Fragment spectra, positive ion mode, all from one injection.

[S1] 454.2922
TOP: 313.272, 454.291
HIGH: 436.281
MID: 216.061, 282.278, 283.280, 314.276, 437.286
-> Fragments are those of a lysophosphatidylethanolamine. Mass fits LPE 16:0, C21H44NO7P, as [M+H]+. RT 8.4 min.
Fragment ions: 454.291 C21H45NO7P+ precursor; 436.281 C21H43NO6P+; 313.272 C19H37O3+; 282.278 C18H36NO+; 216.061 C5H15NO6P+

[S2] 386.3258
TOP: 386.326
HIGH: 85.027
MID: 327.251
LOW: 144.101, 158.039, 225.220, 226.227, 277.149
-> CAR 15:0, C22H43NO4, [M+H]+; acylcarnitine by its class-specific fragments. The spectrum gives chain length, not branching or attachment site. RT 8.4 min.
Fragment ions: 386.326 C22H44NO4+ precursor; 327.251 C19H35O4+; 225.220 C15H29O+; 144.101 C7H14NO2+; 85.027 C4H5O2+

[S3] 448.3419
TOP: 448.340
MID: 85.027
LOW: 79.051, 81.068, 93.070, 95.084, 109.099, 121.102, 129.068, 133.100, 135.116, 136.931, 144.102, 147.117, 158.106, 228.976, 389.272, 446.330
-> The ion is C27H46NO4+. Likely class: Fatty Acyls. Estimated probability 0.99. RT 8.4 min.
Fragment ions: 448.340 C27H46NO4+ precursor; 147.117 C11H15+; 144.102 C7H14NO2+; 135.116 C10H15+; 133.100 C10H13+; 129.068 C10H9+; 121.102 C9H13+; 95.084 C7H11+; 93.070 C7H9+; 85.027 C4H5O2+; 81.068 C6H9+

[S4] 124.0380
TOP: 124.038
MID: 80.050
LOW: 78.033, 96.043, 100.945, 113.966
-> C6H6NO2+; most likely C6H5NO2 as [M+H]+. No structure assigned. Estimated probability 0.92. RT 8.6 min.
Possible structures for C6H5NO2 [M+H]+ (probability): nicotinic acid, O=C(O)c1cccnc1: 0.48; Isonicotinic acid, O=C(O)c1ccncc1: 0.12; not listed: 0.40
Fragment ions: 124.038 C6H6NO2+ precursor; 96.043 C5H6NO+; 80.050 C5H6N+; 78.033 C5H4N+

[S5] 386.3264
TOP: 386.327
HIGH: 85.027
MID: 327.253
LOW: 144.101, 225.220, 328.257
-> Level 3: CAR 15:0 | C22H43NO4 | [M+H]+. RT 8.4 min.
Fragment ions: 386.327 C22H44NO4+ precursor; 327.253 C19H35O4+; 225.220 C15H29O+; 144.101 C7H14NO2+; 85.027 C4H5O2+

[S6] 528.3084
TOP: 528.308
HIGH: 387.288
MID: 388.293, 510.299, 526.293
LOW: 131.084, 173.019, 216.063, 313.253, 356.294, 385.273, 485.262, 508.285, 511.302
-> Fragments are those of a lysophosphatidylethanolamine. Mass fits LPE 22:5, C27H46NO7P, as [M+H]+. The chain is known only by its carbons and double bonds. RT 8.3 min.
Fragment ions: 528.308 C27H47NO7P+ precursor; 510.299 C27H45NO6P+; 485.262 C25H42O7P+; 387.288 C25H39O3+; 385.273 C25H37O3+; 356.294 C24H38NO+; 313.253 C22H33O+; 173.019 C3H10O6P+; 131.084 C10H11+

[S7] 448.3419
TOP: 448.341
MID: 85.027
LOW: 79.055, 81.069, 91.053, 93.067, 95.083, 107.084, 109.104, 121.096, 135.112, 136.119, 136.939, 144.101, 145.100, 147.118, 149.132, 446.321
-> [M+H]+ of CAR 20:4, C27H45NO4 (rule-based lipid annotation). RT 8.4 min.
Fragment ions: 448.341 C27H46NO4+ precursor; 149.132 C11H17+; 145.100 C11H13+; 144.101 C7H14NO2+; 107.084 C8H11+; 95.083 C7H11+; 91.053 C7H7+; 85.027 C4H5O2+; 81.069 C6H9+; 79.055 C6H7+

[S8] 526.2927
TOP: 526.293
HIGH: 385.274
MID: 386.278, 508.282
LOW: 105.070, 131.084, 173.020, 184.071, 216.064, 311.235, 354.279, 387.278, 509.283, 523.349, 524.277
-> The ion is C27H45NO7P+. Likely class: Glycerophospholipids. Estimated probability 0.99. RT 8.2 min.
Fragment ions: 526.293 C27H45NO7P+ precursor; 508.282 C27H43NO6P+; 385.274 C25H37O3+; 354.279 C24H36NO+; 216.064 C12H10NO3+; 184.071 C5H15NO4P+; 173.020 C3H10O6P+; 131.084 C10H11+; 105.070 C8H9+

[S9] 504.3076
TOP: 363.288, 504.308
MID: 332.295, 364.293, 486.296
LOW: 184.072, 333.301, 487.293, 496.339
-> The ion is C25H47NO7P+. Likely class: Glycerophospholipids. Estimated probability 0.99. RT 8.4 min.
Fragment ions: 504.308 C25H47NO7P+ precursor; 486.296 C25H45NO6P+; 363.288 C23H39O3+; 332.295 C22H38NO+; 184.072 C5H15NO4P+

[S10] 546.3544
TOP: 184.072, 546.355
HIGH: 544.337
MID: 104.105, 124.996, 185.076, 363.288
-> lysophosphatidylcholine; LPC 20:3; C28H52NO7P; [M+H]+. Double-bond position and branching are not determined. RT 8.4 min.
Fragment ions: 546.355 C28H53NO7P+ precursor; 363.288 C23H39O3+; 184.072 C5H15NO4P+; 104.105 C5H14NO+

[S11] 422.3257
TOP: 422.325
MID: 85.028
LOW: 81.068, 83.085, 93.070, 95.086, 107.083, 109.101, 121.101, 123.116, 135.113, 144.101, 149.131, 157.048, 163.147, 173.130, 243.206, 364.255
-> The ion is C25H44NO4+. Likely class: Fatty Acyls. Estimated probability 1.00. RT 8.1 min.
Fragment ions: 422.325 C25H44NO4+ precursor; 173.130 C13H17+; 163.147 C12H19+; 157.048 C7H9O4+; 149.131 C11H17+; 144.101 C7H14NO2+; 123.116 C9H15+; 121.101 C9H13+; 109.101 C8H13+; 95.086 C7H11+; 93.070 C7H9+; 85.028 C4H5O2+; 83.085 C6H11+; 81.068 C6H9+

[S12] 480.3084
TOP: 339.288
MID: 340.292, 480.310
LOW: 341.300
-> LPE 18:1, C23H46NO7P, [M+H]+; lysophosphatidylethanolamine by its class-specific fragments. The chain is known only by its carbons and double bonds. RT 8.5 min.
Fragment ions: 480.310 C23H47NO7P+ precursor; 341.300 C21H41O3+; 339.288 C21H39O3+

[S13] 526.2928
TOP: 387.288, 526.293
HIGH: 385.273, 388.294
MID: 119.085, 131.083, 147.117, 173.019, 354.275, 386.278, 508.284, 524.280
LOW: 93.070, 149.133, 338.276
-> The ion is C27H45NO7P+. Likely class: Glycerophospholipids. Estimated probability 0.92. RT 8.3 min.
Fragment ions: 526.293 C27H45NO7P+ precursor; 387.288 C25H39O3+; 385.273 C25H37O3+; 173.019 C3H10O6P+; 149.133 C11H17+; 147.117 C11H15+; 119.085 C9H11+; 93.070 C7H9+

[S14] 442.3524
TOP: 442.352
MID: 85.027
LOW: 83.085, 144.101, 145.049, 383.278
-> Fragments are those of a acylcarnitine. Mass fits CAR 18:1;O, C25H47NO5, as [M+H]+. Only the carbons, unsaturation and extra oxygens of the chain are known. RT 8.2 min.
Fragment ions: 442.352 C25H48NO5+ precursor; 383.278 C22H39O5+; 145.049 C6H9O4+; 144.101 C7H14NO2+; 85.027 C4H5O2+; 83.085 C6H11+

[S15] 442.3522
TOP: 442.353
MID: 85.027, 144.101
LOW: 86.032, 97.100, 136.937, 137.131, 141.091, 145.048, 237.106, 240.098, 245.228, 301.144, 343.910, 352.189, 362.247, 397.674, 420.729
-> Fragments are those of a acylcarnitine. Mass fits CAR 18:1;O, C25H47NO5, as [M+H]+. RT 8.2 min.
Fragment ions: 442.353 C25H48NO5+ precursor; 145.048 C6H9O4+; 144.101 C7H14NO2+; 141.091 C8H13O2+; 137.131 C10H17+; 97.100 C7H13+; 85.027 C4H5O2+

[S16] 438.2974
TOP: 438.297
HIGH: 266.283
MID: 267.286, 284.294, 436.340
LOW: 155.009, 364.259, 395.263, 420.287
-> [M+H]+ of C21H44NO6P. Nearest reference: LPE O-16:1; the fit is partial. Class: ether lysophosphatidylethanolamine. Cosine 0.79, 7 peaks. RT 8.6 min.
Fragment ions: 438.297 C21H45NO6P+ precursor; 420.287 C21H43NO5P+; 364.259 C18H39NO4P+; 284.294 C18H38NO+; 266.283 C18H36N+; 155.009 C3H8O5P+

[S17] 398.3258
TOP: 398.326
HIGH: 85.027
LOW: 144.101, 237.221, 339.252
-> CAR 16:1, C23H43NO4, [M+H]+; acylcarnitine by its class-specific fragments. RT 8.2 min.
Fragment ions: 398.326 C23H44NO4+ precursor; 339.252 C20H35O4+; 237.221 C16H29O+; 144.101 C7H14NO2+; 85.027 C4H5O2+

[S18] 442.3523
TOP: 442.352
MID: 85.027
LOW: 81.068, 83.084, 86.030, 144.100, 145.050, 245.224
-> [M+H]+ of CAR 18:1;O, C25H47NO5 (rule-based lipid annotation). Only the carbons, unsaturation and extra oxygens of the chain are known. RT 8.2 min.
Fragment ions: 442.352 C25H48NO5+ precursor; 145.050 C6H9O4+; 144.100 C7H14NO2+; 85.027 C4H5O2+; 83.084 C6H11+

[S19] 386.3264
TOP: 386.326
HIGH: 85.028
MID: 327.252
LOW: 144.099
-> acylcarnitine; CAR 15:0; C22H43NO4; [M+H]+. RT 8.4 min.
Fragment ions: 386.326 C22H44NO4+ precursor; 327.252 C19H35O4+; 85.028 C4H5O2+

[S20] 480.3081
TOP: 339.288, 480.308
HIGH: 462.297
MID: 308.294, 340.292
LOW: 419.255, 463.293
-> lysophosphatidylethanolamine; LPE 18:1; C23H46NO7P; [M+H]+. RT 8.6 min.
Fragment ions: 480.308 C23H47NO7P+ precursor; 462.297 C23H45NO6P+; 419.255 C21H40O6P+; 339.288 C21H39O3+; 308.294 C20H38NO+

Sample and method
Species: Mus musculus
Mass spectrometer: Bruker impact HD (Q-TOF)
Study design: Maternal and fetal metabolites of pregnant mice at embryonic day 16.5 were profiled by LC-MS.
This injection: time: embryonic day 16.5
Dataset: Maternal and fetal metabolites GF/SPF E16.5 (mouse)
